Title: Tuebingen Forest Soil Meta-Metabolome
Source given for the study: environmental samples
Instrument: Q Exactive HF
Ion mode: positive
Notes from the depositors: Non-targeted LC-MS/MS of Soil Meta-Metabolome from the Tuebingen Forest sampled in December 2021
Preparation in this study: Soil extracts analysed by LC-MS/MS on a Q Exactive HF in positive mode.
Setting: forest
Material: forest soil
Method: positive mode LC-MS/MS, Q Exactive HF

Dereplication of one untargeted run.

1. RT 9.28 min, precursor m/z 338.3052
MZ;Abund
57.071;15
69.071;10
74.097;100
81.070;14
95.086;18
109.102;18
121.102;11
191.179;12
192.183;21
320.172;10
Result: The ion is C21H40NO2+.
Assigned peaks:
  191.179 C14H23+
  109.102 C8H13+
  95.086 C7H11+
  81.070 C6H9+
  69.071 C5H9+
  57.071 C4H9+

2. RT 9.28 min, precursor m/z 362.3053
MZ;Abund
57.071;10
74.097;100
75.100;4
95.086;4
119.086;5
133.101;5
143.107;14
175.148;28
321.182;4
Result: The ion is C23H40NO2+.
Assigned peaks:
  175.148 C13H19+
  143.107 C8H15O2+
  119.086 C9H11+
  95.086 C7H11+
  57.071 C4H9+

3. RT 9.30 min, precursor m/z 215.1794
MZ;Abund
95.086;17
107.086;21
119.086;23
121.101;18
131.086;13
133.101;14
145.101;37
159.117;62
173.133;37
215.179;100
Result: The ion is C16H23+.
Assigned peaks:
  215.179 C16H23+ (precursor)
  173.133 C13H17+ (C3H6 lost)
  159.117 C12H15+ (C4H8 lost)
  145.101 C11H13+ (C5H10 lost)
  131.086 C10H11+ (C6H12 lost)
  119.086 C9H11+ (C7H12 lost)
  107.086 C8H11+
  95.086 C7H11+

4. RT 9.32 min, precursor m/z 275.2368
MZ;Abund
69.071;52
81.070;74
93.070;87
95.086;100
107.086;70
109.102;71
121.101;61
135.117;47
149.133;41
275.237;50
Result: The ion is C19H31O+.
Assigned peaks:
  275.237 C19H31O+ (precursor)
  149.133 C11H17+
  135.117 C10H15+
  109.102 C8H13+
  107.086 C8H11+
  95.086 C7H11+
  93.070 C7H9+
  81.070 C6H9+
  69.071 C5H9+

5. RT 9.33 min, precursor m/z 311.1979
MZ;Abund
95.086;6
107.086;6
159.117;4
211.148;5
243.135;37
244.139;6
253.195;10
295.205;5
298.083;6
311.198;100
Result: The ion is C19H28NaO2+. Another ion of the same compound would help confirm this.
Assigned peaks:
  311.198 C19H28NaO2+ (precursor)
  253.195 C19H25+ (H3NaO2 lost)
  243.135 C14H20NaO2+ (C5H8 lost)
  211.148 C16H19+
  159.117 C12H15+
  107.086 C8H11+
  95.086 C7H11+

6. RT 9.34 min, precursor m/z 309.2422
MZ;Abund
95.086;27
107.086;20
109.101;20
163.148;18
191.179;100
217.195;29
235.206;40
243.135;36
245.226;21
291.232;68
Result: The ion is C19H33O3+.
Assigned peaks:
  291.232 C19H31O2+ (H2O lost)
  245.226 C18H29+ (CH2O2 + H2O lost)
  235.206 C16H27O+ (C3H6O2 lost)
  217.195 C16H25+ (C3H8O3 lost)
  191.179 C14H23+
  163.148 C12H19+
  109.101 C8H13+
  107.086 C8H11+
  95.086 C7H11+

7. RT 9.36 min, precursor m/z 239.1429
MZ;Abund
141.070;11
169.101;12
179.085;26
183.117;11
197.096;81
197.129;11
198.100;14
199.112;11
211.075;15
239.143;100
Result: Ion formula probably C17H19O+.
Assigned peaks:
  239.143 C17H19O+ (precursor)
  199.112 C14H15O+ (C3H4 lost)
  197.096 C14H13O+ (C3H6 lost)
  183.117 C14H15+ (C3H4O lost)
  179.085 C14H11+ (C3H8O lost)
  169.101 C13H13+ (C4H6O lost)
  141.070 C11H9+ (C6H10O lost)

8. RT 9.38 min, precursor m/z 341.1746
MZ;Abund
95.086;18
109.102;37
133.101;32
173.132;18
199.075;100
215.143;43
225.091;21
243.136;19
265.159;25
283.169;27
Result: The ion is C21H25O4+.
Assigned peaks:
  283.169 C19H23O2+ (C2H2O2 lost)
  265.159 C19H21O+ (C2H4O3 lost)
  225.091 C15H13O2+
  215.143 C15H19O+
  199.075 C13H11O2+
  173.132 C13H17+
  109.102 C8H13+
  95.086 C7H11+

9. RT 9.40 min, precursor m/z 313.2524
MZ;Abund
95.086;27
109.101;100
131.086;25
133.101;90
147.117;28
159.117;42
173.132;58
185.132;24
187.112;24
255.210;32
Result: The ion is C22H33O+.
Assigned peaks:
  255.210 C19H27+ (C3H6O lost)
  187.112 C13H15O+
  185.132 C14H17+
  173.132 C13H17+
  159.117 C12H15+
  147.117 C11H15+
  131.086 C10H11+
  109.101 C8H13+
  95.086 C7H11+

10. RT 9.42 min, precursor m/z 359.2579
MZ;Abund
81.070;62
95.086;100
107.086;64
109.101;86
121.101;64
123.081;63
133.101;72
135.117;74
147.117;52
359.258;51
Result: The ion is C23H35O3+.
Assigned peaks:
  359.258 C23H35O3+ (precursor)
  147.117 C11H15+
  135.117 C10H15+
  123.081 C8H11O+
  109.101 C8H13+
  107.086 C8H11+
  95.086 C7H11+
  81.070 C6H9+

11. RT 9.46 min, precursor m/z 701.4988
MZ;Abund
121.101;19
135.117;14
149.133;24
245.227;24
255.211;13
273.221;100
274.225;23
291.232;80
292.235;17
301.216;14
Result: The ion is C42H69O8+.
Ranked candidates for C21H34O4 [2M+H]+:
  0.14 C=C1CCC2C(C)(C(=O)OC)CCCC2(C)C1CCC(C)CC(=O)O
  0.86 other
Assigned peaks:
  301.216 C20H29O2+
  291.232 C19H31O2+
  273.221 C19H29O+
  255.211 C19H27+
  245.227 C18H29+
  149.133 C11H17+
  135.117 C10H15+

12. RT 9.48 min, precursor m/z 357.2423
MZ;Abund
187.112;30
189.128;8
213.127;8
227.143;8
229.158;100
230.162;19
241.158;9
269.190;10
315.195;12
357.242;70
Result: C23H33O3+; most likely C23H32O3 as [M+H]+. No structure assigned. Likely class: Prenol lipids.
Assigned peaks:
  357.242 C23H33O3+ (precursor)
  269.190 C19H25O+ (C4H8O2 lost)
  241.158 C17H21O+
  229.158 C16H21O+
  227.143 C16H19O+
  213.127 C15H17O+
  189.128 C13H17O+
  187.112 C13H15O+

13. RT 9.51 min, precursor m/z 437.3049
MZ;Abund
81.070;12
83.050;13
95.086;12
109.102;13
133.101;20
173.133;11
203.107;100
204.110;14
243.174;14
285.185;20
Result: Ion formula probably C29H41O3+.
Assigned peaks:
  285.185 C19H25O2+
  243.174 C17H23O+
  203.107 C13H15O2+
  173.133 C13H17+
  109.102 C8H13+
  95.086 C7H11+
  83.050 C5H7O+
  81.070 C6H9+

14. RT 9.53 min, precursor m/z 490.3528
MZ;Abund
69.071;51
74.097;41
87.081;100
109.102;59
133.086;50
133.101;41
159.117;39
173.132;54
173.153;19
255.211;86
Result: The ion is C29H48NO5+.
Assigned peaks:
  255.211 C19H27+
  173.153 C10H21O2+
  173.132 C13H17+
  159.117 C12H15+
  109.102 C8H13+
  87.081 C5H11O+
  69.071 C5H9+

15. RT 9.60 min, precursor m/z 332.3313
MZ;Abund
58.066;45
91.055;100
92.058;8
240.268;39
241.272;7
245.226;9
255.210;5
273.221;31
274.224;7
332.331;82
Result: [M]+ of C23H42N: Benzyl-dimethyl-tetradecylammonium, CCCCCCCCCCCCCC[N+](C)(C)Cc1ccccc1, or an isomer much like it. Likely class: Benzene and substituted derivatives.
Ranked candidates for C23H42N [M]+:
  0.91 Benzyl-dimethyl-tetradecylammonium, CCCCCCCCCCCCCC[N+](C)(C)Cc1ccccc1
  0.09 other
Assigned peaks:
  332.331 C23H42N+ (precursor)
  245.226 C18H29+ (C5H13N lost)
  240.268 C16H34N+ (C7H8 lost)
  91.055 C7H7+
  58.066 C3H8N+

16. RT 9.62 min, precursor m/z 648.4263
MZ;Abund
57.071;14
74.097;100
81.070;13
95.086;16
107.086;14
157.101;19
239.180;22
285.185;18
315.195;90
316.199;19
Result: The ion is C40H58NO6+.
Assigned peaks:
  315.195 C20H27O3+
  285.185 C19H25O2+
  239.180 C18H23+
  157.101 C12H13+
  107.086 C8H11+
  95.086 C7H11+
  81.070 C6H9+
  57.071 C4H9+

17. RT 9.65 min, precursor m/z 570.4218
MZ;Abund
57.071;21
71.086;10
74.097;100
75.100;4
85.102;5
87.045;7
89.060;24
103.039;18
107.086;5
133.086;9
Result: The ion is C28H60NO10+. Likely class: Carboxylic acids and derivatives.
Assigned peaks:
  107.086 C8H11+
  103.039 C4H7O3+
  89.060 C4H9O2+
  87.045 C4H7O2+
  85.102 C6H13+
  71.086 C5H11+
  57.071 C4H9+

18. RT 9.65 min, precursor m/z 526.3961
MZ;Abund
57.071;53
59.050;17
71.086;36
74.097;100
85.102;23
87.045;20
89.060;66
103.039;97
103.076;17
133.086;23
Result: The ion is C26H56NO9+. Likely class: Carboxylic acids and derivatives.
Assigned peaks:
  103.076 C5H11O2+
  103.039 C4H7O3+
  89.060 C4H9O2+
  87.045 C4H7O2+
  85.102 C6H13+
  71.086 C5H11+
  59.050 C3H7O+
  57.071 C4H9+

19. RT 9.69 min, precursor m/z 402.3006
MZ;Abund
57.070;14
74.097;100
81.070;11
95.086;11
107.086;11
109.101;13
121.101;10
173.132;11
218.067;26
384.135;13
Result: The ion is C25H40NO3+.
Assigned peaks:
  173.132 C13H17+
  109.101 C8H13+
  107.086 C8H11+
  95.086 C7H11+
  81.070 C6H9+
  57.070 C4H9+

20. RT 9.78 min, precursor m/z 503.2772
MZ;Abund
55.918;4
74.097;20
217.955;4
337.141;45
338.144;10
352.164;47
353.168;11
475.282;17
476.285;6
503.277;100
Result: No annotation.

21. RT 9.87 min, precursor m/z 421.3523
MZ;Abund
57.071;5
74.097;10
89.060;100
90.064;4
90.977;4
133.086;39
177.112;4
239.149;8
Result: C23H49O6+; most likely C23H48O6 as [M+H]+. No structure assigned. Likely class: Organooxygen compounds.
Ranked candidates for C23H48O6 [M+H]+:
  0.48 2-[2-[2-[2-(2-tridecoxyethoxy)ethoxy]ethoxy]ethoxy]ethanol, CCCCCCCCCCCCCOCCOCCOCCOCCOCCO
  0.52 other
Assigned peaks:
  239.149 C10H23O6+
  57.071 C4H9+

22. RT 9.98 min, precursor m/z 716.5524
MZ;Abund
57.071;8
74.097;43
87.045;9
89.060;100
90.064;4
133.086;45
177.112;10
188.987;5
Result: The ion is C36H78NO12+.
Assigned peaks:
  177.112 C8H17O4+
  89.060 C4H9O2+
  87.045 C4H7O2+
  57.071 C4H9+

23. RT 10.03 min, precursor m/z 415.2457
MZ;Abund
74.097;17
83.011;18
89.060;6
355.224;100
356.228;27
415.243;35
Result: C23H36NaO5+; most likely C23H36O5 as [M+Na]+. No structure assigned.
Assigned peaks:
  415.243 C23H36NaO5+ (precursor)
  355.224 C21H32NaO3+ (C2H4O2 lost)
  83.011 C2H4NaO2+

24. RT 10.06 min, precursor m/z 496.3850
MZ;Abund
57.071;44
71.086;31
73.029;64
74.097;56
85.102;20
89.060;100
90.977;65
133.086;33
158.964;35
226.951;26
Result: The ion is C25H54NO8+.
Assigned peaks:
  89.060 C4H9O2+
  85.102 C6H13+
  73.029 C3H5O2+
  71.086 C5H11+
  57.071 C4H9+

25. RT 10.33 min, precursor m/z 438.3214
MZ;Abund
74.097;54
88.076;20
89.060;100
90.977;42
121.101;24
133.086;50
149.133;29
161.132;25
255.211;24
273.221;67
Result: The ion is C25H44NO5+.
Assigned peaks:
  273.221 C19H29O+
  161.132 C12H17+
  149.133 C11H17+

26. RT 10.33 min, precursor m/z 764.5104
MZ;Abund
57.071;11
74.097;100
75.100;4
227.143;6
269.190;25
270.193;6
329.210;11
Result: Unassigned.

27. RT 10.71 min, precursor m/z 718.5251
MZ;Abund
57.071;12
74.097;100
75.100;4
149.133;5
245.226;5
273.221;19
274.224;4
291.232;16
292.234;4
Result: Not annotated.

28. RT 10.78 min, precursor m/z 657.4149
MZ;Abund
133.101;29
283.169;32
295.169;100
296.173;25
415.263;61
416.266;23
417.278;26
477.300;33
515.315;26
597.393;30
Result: C42H57O6+; most likely C42H56O6 as [M+H]+. No structure assigned.
Ranked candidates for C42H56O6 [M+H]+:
  0.18 Hispidanin B, C=C1CCC2C(C)(C)CCCC2(C(=O)O)C1CC1C(C)=CCCC12C(=O)Oc1ccc3c(c12)C(OC(C)=O)CC1C(C)(C)CCCC31C
  0.05 CC(=O)OC1CC2C(C)(C)CCCC2(C)c2ccc3c(c21)C1(CCC=C(C)C1CC1C2(C)CCC4C(C)(C)CCCC41C(=O)O2)C(=O)O3
  0.77 other
Assigned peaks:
  515.315 C34H43O4+
  477.300 C31H41O4+
  415.263 C29H35O2+
  295.169 C20H23O2+
  283.169 C19H23O2+

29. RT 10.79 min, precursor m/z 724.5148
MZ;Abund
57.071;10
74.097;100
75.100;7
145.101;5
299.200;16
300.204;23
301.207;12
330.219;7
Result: Unknown.

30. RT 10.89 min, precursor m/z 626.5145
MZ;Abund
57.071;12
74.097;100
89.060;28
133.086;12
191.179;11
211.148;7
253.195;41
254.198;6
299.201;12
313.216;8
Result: The ion is C40H68NO4+.
Assigned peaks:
  313.216 C21H29O2+
  299.201 C20H27O2+
  253.195 C19H25+
  211.148 C16H19+
  191.179 C14H23+
  57.071 C4H9+

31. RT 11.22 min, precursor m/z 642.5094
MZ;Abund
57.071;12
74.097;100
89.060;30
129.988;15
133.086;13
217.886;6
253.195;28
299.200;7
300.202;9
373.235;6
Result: The ion is C40H68NO5+.
Assigned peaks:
  57.071 C4H9+

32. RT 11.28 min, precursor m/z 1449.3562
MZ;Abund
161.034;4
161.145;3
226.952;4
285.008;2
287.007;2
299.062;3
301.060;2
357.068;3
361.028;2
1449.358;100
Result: Unassigned.

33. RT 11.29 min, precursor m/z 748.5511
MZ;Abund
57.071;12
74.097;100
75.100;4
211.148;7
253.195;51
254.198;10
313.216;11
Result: No confident match or formula.

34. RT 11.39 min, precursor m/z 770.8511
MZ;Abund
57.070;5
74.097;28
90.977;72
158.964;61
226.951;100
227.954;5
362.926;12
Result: No annotation.

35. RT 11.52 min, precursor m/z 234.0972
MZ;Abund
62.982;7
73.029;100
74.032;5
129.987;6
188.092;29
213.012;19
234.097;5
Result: The ion is C9H16NO6+.
Ranked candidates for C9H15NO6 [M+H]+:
  0.42 2-[bis(2-formyloxyethyl)amino]ethyl formate, O=COCCN(CCOC=O)CCOC=O
  0.05 3-[bis(2-formyloxyethyl)amino]propanoic acid, O=COCCN(CCOC=O)CCC(=O)O
  0.04 3-[bis(2-carboxyethyl)amino]propanoic acid, O=C(O)CCN(CCC(=O)O)CCC(=O)O
  0.49 other
Assigned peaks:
  234.097 C9H16NO6+ (precursor)
  188.092 C8H14NO4+ (CH2O2 lost)
  73.029 C3H5O2+
